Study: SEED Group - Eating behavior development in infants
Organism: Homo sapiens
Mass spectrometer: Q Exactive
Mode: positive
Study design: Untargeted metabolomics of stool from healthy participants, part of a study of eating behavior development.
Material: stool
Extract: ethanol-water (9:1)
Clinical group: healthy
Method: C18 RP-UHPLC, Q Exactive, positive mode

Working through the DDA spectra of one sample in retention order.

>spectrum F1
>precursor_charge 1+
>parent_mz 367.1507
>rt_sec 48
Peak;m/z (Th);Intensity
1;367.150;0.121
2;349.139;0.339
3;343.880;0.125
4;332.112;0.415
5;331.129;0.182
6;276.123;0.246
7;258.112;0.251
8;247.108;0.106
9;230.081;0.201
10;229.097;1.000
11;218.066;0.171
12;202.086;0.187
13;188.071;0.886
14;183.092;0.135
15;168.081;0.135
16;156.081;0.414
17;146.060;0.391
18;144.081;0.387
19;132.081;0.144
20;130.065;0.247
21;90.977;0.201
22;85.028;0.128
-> C17H22N2O7, [M+H]+: 1-beta-D-Glucopyranosyl-L-tryptophan or an isomer (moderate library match). NC(Cc1cn(C2OC(CO)C(O)C(O)C2O)c2ccccc12)C(=O)O. Compound class: Nucleoside and nucleotide analogues.
Annotated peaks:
- 85.028 C4H5O2+
- 130.065 C9H8N+
- 132.081 C9H10N+
- 144.081 C10H10N+
- 146.060 C9H8NO+
- 156.081 C11H10N+
- 168.081 C12H10N+
- 183.092 C12H11N2+
- 188.071 C11H10NO2+
- 202.086 C12H12NO2+
- 218.066 C8H12NO6+
- 229.097 C13H13N2O2+
- 230.081 C13H12NO3+
- 258.112 C15H16NO3+
- 276.123 C15H18NO4+
- 332.112 C17H18NO6+
- 367.150 C17H23N2O7+ (precursor)

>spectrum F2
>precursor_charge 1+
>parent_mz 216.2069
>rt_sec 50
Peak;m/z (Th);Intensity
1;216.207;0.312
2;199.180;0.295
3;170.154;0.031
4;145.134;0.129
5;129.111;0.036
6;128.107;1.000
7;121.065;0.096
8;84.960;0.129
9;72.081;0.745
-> C11H26N3O+; most likely C11H25N3O as [M+H]+. No structure assigned. Class: Carboximidic acids and derivatives.
Possible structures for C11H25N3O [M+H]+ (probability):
- CCCC(=O)NCCCNCCCCN (in silico): 0.11
- N-[3-(4-aminobutylamino)propyl]-2-methylpropanamide, CC(C)C(=O)NCCCNCCCCN (in silico): 0.04
- other: 0.85
Annotated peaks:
- 72.081 C4H10N+
- 128.107 C7H14NO+
- 145.134 C7H17N2O+
- 199.180 C11H23N2O+
- 216.207 C11H26N3O+ (precursor)

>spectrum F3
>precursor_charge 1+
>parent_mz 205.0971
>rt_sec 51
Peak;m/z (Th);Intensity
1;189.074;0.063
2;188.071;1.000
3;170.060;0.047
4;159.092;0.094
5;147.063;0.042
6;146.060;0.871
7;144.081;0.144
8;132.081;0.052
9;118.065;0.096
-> Level 2: Tryptophan | C11H12N2O2 | [M+H]+ | NC(Cc1c[nH]c2ccccc12)C(=O)O Could also be O=C(O)CNCc1c[nH]c2ccccc12. Compound class: Indoles and derivatives.
Annotated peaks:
- 118.065 C8H8N+
- 132.081 C9H10N+
- 144.081 C10H10N+
- 146.060 C9H8NO+
- 159.092 C10H11N2+
- 170.060 C11H8NO+
- 188.071 C11H10NO2+

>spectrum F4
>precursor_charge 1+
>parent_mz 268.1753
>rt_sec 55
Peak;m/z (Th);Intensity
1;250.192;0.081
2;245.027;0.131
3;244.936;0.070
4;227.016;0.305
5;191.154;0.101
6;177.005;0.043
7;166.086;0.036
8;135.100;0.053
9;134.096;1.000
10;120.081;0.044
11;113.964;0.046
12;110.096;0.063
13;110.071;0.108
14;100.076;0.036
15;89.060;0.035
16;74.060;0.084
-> Composition C11H26NO6+; not identified further. This ion alone may not settle the call.
Annotated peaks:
- 74.060 C3H8NO+
- 110.096 C7H12N+
- 120.081 C8H10N+
- 134.096 C9H12N+

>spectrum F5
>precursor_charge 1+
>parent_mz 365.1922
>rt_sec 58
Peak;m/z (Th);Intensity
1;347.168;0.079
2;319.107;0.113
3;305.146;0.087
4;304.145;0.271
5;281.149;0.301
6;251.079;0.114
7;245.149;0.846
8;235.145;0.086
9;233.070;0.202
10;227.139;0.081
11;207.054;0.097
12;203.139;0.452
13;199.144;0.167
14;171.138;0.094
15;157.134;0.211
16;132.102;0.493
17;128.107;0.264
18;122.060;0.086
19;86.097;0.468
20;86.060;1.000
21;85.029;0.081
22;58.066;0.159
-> C15H29N2O8+; most likely C15H28N2O8 as [M+H]+. No structure assigned. Class: Carboxylic acids and derivatives.
Annotated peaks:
- 58.066 C3H8N+
- 85.029 C4H5O2+
- 86.060 C4H8NO+
- 86.097 C5H12N+
- 122.060 C7H8NO+
- 128.107 C7H14NO+
- 132.102 C6H14NO2+
- 157.134 C8H17N2O+
- 171.138 C10H19O2+
- 199.144 C10H19N2O2+
- 203.139 C9H19N2O3+
- 227.139 C11H19N2O3+
- 235.145 C13H19N2O2+
- 245.149 C11H21N2O4+
- 251.079 C12H13NO5+•
- 281.149 C14H21N2O4+

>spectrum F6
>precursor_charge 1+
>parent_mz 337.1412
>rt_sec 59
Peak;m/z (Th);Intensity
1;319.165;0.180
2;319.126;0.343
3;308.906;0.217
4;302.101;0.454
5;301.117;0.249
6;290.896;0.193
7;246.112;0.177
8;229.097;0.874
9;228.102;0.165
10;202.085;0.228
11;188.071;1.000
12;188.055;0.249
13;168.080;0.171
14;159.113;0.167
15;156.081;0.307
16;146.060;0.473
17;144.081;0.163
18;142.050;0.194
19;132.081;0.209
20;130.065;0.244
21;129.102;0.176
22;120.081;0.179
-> C16H21N2O6+; most likely C16H20N2O6 as [M+H]+. No structure assigned.
Possible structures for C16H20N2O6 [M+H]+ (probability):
- NC(Cc1cn(C2OCC(O)C(O)C2O)c2ccccc12)C(=O)O: 0.08
- NC(Cc1c(C2OCC(O)C(O)C2O)[nH]c2ccccc12)C(=O)O: 0.08
- NC(Cc1cn(C2OC(CO)C(O)C2O)c2ccccc12)C(=O)O (in silico): 0.05
- O=C(O)C1Cc2c([nH]c3ccccc23)C(C(O)C(O)C(O)CO)N1: 0.05
- other: 0.74
Annotated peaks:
- 120.081 C8H10N+
- 129.102 C6H13N2O+
- 130.065 C9H8N+
- 132.081 C9H10N+
- 142.050 C6H8NO3+
- 144.081 C10H10N+
- 146.060 C9H8NO+
- 156.081 C11H10N+
- 159.113 C7H15N2O2+
- 168.080 C12H10N+
- 188.055 C7H10NO5+
- 188.071 C11H10NO2+
- 202.085 C12H12NO2+
- 228.102 C14H14NO2+
- 229.097 C13H13N2O2+
- 246.112 C14H16NO3+
- 301.117 C16H17N2O4+
- 302.101 C16H16NO5+

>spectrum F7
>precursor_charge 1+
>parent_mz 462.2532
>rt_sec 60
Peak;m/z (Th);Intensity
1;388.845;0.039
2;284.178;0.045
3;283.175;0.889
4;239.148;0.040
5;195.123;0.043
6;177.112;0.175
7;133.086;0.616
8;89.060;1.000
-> C18H40NO12+; most likely C18H36O12 as [M+NH4]+. No structure assigned. Class: Organooxygen compounds.
Possible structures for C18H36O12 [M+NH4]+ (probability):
- OCCOCCOCCOCCOCCOCCOC1OC(CO)C(O)C(O)C1O (in silico): 0.20
- other: 0.80
Annotated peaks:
- 89.060 C4H9O2+
- 177.112 C8H17O4+
- 195.123 C8H19O5+
- 283.175 C12H27O7+

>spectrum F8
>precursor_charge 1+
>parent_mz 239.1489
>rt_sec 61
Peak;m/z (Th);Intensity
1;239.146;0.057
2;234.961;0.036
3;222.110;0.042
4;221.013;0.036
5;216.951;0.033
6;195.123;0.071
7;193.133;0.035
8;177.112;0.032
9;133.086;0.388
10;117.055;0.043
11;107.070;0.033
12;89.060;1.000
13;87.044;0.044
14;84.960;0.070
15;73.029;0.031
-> Composition C10H23O6+; not identified further. Class: Organooxygen compounds. May be an in-source fragment.
Annotated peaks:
- 87.044 C4H7O2+
- 89.060 C4H9O2+
- 117.055 C5H9O3+
- 195.123 C8H19O5+
- 239.146 C10H23O6+ (precursor)

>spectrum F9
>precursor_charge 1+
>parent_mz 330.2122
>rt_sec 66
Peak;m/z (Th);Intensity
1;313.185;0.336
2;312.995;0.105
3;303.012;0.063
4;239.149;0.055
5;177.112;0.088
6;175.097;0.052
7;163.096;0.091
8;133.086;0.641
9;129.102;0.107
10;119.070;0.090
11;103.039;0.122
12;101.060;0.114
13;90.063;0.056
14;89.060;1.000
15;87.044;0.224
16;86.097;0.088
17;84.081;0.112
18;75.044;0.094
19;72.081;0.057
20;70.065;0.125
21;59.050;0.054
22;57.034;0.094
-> C13H32NO8+; most likely C13H28O8 as [M+NH4]+. No structure assigned.
Possible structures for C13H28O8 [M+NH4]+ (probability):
- OCCOCCOCCOCCOCCOCC(O)CO: 0.37
- other: 0.63
Annotated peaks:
- 57.034 C3H5O+
- 59.050 C3H7O+
- 75.044 C3H7O2+
- 87.044 C4H7O2+
- 89.060 C4H9O2+
- 101.060 C5H9O2+
- 103.039 C4H7O3+
- 119.070 C5H11O3+
- 163.096 C7H15O4+
- 175.097 C8H15O4+
- 177.112 C8H17O4+
- 239.149 C10H23O6+
- 313.185 C13H29O8+

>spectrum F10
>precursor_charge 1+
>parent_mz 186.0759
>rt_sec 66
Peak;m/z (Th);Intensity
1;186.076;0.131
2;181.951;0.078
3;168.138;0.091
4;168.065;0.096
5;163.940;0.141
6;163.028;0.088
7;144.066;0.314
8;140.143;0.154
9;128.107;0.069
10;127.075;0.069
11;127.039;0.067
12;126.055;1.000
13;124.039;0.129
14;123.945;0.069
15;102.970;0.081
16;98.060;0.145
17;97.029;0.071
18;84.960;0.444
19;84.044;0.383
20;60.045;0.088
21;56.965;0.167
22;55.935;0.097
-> Composition C8H12NO4+; not identified further.
Possible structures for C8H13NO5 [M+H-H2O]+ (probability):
- CC(=O)NC1C2OCC(O2)C(O)C1O: 0.17
- other: 0.83
Annotated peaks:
- 60.045 C2H6NO+
- 84.044 C4H6NO+
- 97.029 C5H5O2+
- 98.060 C5H8NO+
- 124.039 C6H6NO2+
- 126.055 C6H8NO2+
- 127.039 C6H7O3+
- 127.075 C7H11O2+
- 144.066 C6H10NO3+
- 168.065 C8H10NO3+
- 186.076 C8H12NO4+ (precursor)

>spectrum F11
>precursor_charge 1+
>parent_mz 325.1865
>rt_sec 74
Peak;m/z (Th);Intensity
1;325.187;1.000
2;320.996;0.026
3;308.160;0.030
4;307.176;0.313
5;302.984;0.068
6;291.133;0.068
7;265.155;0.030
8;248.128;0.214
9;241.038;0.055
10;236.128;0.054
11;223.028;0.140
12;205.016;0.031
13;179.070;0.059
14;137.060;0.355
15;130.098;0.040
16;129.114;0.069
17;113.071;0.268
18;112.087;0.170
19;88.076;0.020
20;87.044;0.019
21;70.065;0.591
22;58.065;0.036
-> Composition C15H25N4O4+; not identified further. Class: Phenols.
Possible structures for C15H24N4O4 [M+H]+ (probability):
- COc1cc(CCC(=O)NCCC(O)CNC(=N)N)ccc1O (in silico): 0.13
- other: 0.87
Annotated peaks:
- 58.065 C3H8N+
- 70.065 C4H8N+
- 112.087 C5H10N3+
- 113.071 C5H9N2O+
- 129.114 C5H13N4+
- 130.098 C5H12N3O+
- 137.060 C8H9O2+
- 179.070 C10H11O3+
- 236.128 C13H18NO3+
- 248.128 C14H18NO3+
- 265.155 C14H21N2O3+
- 307.176 C15H23N4O3+
- 308.160 C15H22N3O4+
- 325.187 C15H25N4O4+ (precursor)

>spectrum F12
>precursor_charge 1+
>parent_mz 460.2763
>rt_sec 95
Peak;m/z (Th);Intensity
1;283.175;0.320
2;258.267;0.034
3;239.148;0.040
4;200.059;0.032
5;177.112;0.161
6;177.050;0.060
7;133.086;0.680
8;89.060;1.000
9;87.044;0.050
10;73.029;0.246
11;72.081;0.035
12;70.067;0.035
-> C19H42NO11+; most likely C19H38O11 as [M+NH4]+. No structure assigned. Class: Carboxylic acids and derivatives.
Possible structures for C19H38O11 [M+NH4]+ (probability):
- O=COCCOCCOCCOCCOCCOCCOCCOCCOCCO (in silico): 0.21
- other: 0.79
Annotated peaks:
- 73.029 C3H5O2+
- 87.044 C4H7O2+
- 89.060 C4H9O2+
- 177.112 C8H17O4+
- 283.175 C12H27O7+

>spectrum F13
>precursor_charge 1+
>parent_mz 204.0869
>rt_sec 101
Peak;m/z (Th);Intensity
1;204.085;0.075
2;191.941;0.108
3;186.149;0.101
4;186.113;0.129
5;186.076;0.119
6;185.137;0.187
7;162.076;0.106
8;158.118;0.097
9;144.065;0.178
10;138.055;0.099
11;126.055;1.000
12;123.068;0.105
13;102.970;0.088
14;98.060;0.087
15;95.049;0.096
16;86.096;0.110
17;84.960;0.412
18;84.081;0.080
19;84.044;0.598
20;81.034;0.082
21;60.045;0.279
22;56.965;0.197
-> Composition C8H14NO5+; not identified further.
Annotated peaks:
- 60.045 C2H6NO+
- 81.034 C5H5O+
- 84.044 C4H6NO+
- 84.081 C5H10N+
- 86.096 C5H12N+
- 95.049 C6H7O+
- 98.060 C5H8NO+
- 123.068 C7H9NO+•
- 126.055 C6H8NO2+
- 138.055 C7H8NO2+
- 144.065 C6H10NO3+
- 162.076 C6H12NO4+
- 186.076 C8H12NO4+
- 204.085 C8H14NO5+ (precursor)

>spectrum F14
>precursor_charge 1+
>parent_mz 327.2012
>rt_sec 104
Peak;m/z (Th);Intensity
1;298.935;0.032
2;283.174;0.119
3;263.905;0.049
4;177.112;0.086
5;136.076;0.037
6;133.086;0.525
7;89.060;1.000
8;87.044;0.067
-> C14H30O8, seen as [M+H]+; assigned to heptaethylene glycol, OCCOCCOCCOCCOCCOCCOCCO. Class: Organooxygen compounds.
Possible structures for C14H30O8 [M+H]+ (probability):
- heptaethylene glycol, OCCOCCOCCOCCOCCOCCOCCO: 0.98
- other: 0.02
Annotated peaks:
- 87.044 C4H7O2+
- 89.060 C4H9O2+ (*CCOCCO)
- 177.112 C8H17O4+ (*CCOCCOCCOCCO)
- 283.174 C12H27O7+

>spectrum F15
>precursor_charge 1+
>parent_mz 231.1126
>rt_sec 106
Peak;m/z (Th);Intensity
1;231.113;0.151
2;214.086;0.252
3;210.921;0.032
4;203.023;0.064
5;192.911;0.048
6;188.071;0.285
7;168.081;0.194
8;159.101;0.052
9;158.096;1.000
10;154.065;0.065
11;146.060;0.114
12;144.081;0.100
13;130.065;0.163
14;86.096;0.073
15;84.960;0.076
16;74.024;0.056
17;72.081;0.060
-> Tetrahydroharman-3-carboxylic acid, C13H14N2O2, [M+H]+, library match (level 2). SMILES C(=O)(O)C1Cc2c([nH]c3ccccc23)C(C)N1. Compound class: Alkaloids and derivatives > Harmala alkaloids.
Annotated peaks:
- 74.024 C2H4NO2+
- 130.065 C9H8N+ indolylmethyl (quinolinium)
- 144.081 C10H10N+
- 146.060 C9H8NO+
- 154.065 C11H8N+
- 158.096 C11H12N+
- 168.081 C12H10N+
- 188.071 C11H10NO2+
- 214.086 C13H12NO2+
- 231.113 C13H15N2O2+ (precursor)

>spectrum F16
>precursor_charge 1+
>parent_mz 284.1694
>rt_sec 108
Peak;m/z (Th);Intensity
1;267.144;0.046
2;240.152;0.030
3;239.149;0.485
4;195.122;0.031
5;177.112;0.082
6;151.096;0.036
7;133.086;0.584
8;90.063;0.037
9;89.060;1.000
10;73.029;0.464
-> C11H26NO7+; most likely C11H22O7 as [M+NH4]+. No structure assigned. Class: Carboxylic acids and derivatives.
Possible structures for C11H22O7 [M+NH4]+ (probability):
- O=COCCOCCOCCOCCOCCO (in silico): 0.21
- other: 0.79
Annotated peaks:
- 73.029 C3H5O2+
- 89.060 C4H9O2+
- 177.112 C8H17O4+
- 239.149 C10H23O6+
- 267.144 C11H23O7+

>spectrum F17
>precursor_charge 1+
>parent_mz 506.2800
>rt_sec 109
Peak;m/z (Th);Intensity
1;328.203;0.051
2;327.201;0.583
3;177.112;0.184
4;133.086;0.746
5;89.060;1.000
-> C20H44NO13+; most likely C20H40O13 as [M+NH4]+. No structure assigned. Class: Organooxygen compounds.
Possible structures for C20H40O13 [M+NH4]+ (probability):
- OCCOCCOCCOCCOCCOCCOCCOC1OC(CO)C(O)C(O)C1O (in silico): 0.20
- other: 0.80
Annotated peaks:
- 89.060 C4H9O2+
- 177.112 C8H17O4+
- 327.201 C14H31O8+

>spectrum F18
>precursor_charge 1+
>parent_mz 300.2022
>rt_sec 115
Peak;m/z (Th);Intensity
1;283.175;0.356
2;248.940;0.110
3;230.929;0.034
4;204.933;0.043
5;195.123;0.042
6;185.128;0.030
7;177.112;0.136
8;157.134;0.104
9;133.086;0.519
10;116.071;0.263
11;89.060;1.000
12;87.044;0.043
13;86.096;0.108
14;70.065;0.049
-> Composition C12H30NO7+; not identified further. Class: Organooxygen compounds.
Annotated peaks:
- 87.044 C4H7O2+
- 89.060 C4H9O2+
- 195.123 C8H19O5+
- 283.175 C12H27O7+

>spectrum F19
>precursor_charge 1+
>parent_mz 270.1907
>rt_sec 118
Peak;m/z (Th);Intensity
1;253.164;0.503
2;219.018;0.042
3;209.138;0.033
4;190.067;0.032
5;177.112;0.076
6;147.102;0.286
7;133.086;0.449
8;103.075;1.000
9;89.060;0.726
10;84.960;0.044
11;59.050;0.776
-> C11H24O6, seen as [M+NH4]+; assigned to 2,5,8,11,14-Pentaoxahexadecan-16-ol, COCCOCCOCCOCCOCCO. Class: Organooxygen compounds.
Possible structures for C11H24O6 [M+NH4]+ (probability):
- 2,5,8,11,14-Pentaoxahexadecan-16-ol, COCCOCCOCCOCCOCCO: 0.91
- other: 0.09
Annotated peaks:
- 59.050 C3H7O+
- 89.060 C4H9O2+
- 103.075 C5H11O2+ (*CCOCCOC)
- 147.102 C7H15O3+ (*CCOCCOCCOC)
- 177.112 C8H17O4+
- 253.164 C11H25O6+

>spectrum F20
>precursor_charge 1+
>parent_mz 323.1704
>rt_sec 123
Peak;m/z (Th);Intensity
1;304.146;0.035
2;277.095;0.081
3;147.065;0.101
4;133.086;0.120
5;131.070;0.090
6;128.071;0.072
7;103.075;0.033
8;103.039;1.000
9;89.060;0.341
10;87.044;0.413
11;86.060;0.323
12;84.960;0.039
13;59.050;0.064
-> Composition C14H27O8+; not identified further.
Possible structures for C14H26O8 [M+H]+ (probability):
- 1,4,7,10,13,16,19-heptaoxacyclohenicosan-2-one, O=C1COCCOCCOCCOCCOCCOCCO1: 0.43
- other: 0.57
Annotated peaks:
- 59.050 C3H7O+
- 87.044 C4H7O2+
- 89.060 C4H9O2+
- 103.039 C4H7O3+
- 131.070 C6H11O3+
- 147.065 C6H11O4+

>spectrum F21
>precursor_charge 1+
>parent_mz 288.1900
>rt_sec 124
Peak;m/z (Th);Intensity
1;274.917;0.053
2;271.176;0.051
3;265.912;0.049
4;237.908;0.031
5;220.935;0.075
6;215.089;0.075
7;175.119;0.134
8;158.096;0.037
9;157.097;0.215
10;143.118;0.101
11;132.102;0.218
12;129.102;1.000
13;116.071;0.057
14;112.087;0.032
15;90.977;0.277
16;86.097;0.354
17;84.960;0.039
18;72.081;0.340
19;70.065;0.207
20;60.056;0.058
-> C13H26N3O4+; most likely C13H25N3O4 as [M+H]+. No structure assigned.
Possible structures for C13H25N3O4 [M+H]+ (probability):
- Gly-Ile-Val, CCC(C)C(NC(=O)CN)C(=O)NC(C(=O)O)C(C)C: 0.07
- Gly-Val-Ile, CCC(C)C(NC(=O)C(NC(=O)CN)C(C)C)C(=O)O: 0.06
- other: 0.87
Annotated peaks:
- 70.065 C4H8N+
- 72.081 C4H10N+
- 86.097 C5H12N+
- 116.071 C5H10NO2+
- 129.102 C6H13N2O+
- 132.102 C6H14NO2+
- 143.118 C7H15N2O+
- 157.097 C7H13N2O2+

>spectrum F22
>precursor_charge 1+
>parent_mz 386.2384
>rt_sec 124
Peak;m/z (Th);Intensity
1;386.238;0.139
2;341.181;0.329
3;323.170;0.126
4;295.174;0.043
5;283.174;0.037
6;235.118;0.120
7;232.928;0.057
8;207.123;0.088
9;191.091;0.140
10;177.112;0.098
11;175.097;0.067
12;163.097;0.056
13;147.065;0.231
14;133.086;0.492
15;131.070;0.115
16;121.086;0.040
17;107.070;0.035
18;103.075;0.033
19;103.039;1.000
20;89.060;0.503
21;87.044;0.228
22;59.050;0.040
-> C16H36NO9+; most likely C16H32O9 as [M+NH4]+. No structure assigned.
Possible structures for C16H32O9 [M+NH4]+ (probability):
- CCOC(=O)COCCOCCOCCOCCOCCOCCO: 0.14
- other: 0.86
Annotated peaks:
- 59.050 C3H7O+
- 87.044 C4H7O2+
- 89.060 C4H9O2+
- 103.039 C4H7O3+
- 131.070 C6H11O3+
- 147.065 C6H11O4+
- 163.097 C7H15O4+
- 175.097 C8H15O4+
- 177.112 C8H17O4+
- 191.091 C8H15O5+
- 207.123 C9H19O5+
- 295.174 C13H27O7+
- 323.170 C14H27O8+
- 341.181 C14H29O9+
- 386.238 C16H36NO9+ (precursor)

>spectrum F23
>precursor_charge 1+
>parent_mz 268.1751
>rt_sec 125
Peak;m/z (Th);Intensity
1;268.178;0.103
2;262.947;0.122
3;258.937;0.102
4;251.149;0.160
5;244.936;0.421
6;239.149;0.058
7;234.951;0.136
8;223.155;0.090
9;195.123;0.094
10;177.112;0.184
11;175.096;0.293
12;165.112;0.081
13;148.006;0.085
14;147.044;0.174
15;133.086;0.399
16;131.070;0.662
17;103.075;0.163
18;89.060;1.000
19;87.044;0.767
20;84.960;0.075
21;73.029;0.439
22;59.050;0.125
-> C11H26NO6+; most likely C11H22O6 as [M+NH4]+. No structure assigned.
Possible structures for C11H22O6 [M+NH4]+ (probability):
- COCCOCCOCCOCCOCC=O: 0.21
- methyl 3-[2-[2-(2-methoxyethoxy)ethoxy]ethoxy]propanoate, COCCOCCOCCOCCC(=O)OC: 0.14
- other: 0.65
Annotated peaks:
- 59.050 C3H7O+
- 73.029 C3H5O2+
- 87.044 C4H7O2+
- 89.060 C4H9O2+
- 103.075 C5H11O2+
- 131.070 C6H11O3+
- 165.112 C7H17O4+
- 175.096 C8H15O4+
- 177.112 C8H17O4+
- 195.123 C8H19O5+
- 223.155 C10H23O5+
- 239.149 C10H23O6+
- 251.149 C11H23O6+
- 268.178 C11H26NO6+ (precursor)

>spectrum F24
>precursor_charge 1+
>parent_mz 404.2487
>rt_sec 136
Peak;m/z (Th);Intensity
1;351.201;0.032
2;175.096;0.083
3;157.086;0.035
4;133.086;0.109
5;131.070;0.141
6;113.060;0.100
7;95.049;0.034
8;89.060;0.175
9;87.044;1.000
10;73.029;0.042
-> Composition C16H38NO10+; not identified further. This ion alone may not settle the call.
Annotated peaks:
- 73.029 C3H5O2+
- 87.044 C4H7O2+
- 89.060 C4H9O2+
- 113.060 C6H9O2+
- 131.070 C6H11O3+
- 175.096 C8H15O4+

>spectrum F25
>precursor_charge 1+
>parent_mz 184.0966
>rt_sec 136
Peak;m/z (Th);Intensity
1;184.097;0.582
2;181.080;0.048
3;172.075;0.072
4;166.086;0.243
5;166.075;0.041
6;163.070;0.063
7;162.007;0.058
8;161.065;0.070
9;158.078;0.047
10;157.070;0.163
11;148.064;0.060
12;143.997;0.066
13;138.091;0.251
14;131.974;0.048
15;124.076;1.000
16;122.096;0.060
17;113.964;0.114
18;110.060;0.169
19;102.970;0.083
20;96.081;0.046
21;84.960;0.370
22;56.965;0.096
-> Composition C9H14NO3+; not identified further.
Annotated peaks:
- 96.081 C6H10N+
- 110.060 C6H8NO+
- 122.096 C8H12N+
- 124.076 C7H10NO+
- 138.091 C8H12NO+
- 166.086 C9H12NO2+
- 184.097 C9H14NO3+ (precursor)
